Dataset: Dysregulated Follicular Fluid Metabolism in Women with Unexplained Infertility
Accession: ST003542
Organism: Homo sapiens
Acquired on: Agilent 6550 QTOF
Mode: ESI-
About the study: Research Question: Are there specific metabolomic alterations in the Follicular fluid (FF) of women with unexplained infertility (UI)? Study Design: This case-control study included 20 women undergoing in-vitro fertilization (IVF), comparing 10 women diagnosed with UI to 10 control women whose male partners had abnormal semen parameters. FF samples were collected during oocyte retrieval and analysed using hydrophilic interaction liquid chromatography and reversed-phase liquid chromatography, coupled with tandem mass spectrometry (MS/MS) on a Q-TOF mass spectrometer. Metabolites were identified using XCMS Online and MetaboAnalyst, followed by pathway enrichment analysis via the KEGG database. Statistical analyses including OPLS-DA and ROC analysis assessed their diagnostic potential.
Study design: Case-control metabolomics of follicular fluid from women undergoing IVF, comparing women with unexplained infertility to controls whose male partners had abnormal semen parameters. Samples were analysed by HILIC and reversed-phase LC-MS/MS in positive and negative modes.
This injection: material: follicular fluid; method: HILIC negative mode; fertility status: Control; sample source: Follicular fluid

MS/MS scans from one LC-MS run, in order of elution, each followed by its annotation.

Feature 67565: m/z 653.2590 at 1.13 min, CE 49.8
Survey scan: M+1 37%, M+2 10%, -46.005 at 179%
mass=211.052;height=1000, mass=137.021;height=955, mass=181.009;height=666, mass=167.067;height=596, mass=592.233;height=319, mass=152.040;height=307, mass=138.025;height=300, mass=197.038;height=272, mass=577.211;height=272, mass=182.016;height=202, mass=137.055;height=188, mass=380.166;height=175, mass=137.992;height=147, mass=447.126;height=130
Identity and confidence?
The ion is best explained as C36H40F3N2O4S-.
Peak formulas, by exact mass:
m/z 137.021 C5H4F3O-
m/z 152.040 C7H8N2S-•
m/z 577.211 C33H32F3N2O2S- (C3H8O2 lost)
m/z 592.233 C34H35F3N2O2S-•

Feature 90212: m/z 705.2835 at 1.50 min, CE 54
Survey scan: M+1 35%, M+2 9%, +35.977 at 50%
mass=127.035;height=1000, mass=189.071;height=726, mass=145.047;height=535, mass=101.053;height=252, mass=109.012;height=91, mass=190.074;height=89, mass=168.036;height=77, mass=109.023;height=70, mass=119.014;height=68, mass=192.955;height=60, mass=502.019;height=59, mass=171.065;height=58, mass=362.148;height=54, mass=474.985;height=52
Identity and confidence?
Formula C36H43FN6O6S ([M-H]-), rings plus double bonds: 18. No structure assigned.
Peak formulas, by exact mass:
m/z 109.012 C3H6FOS-
m/z 109.023 C2H6FN2S-
m/z 119.014 C4H4FO3-
m/z 189.071 C12H10FO-
m/z 192.955 C3HN2O6S-
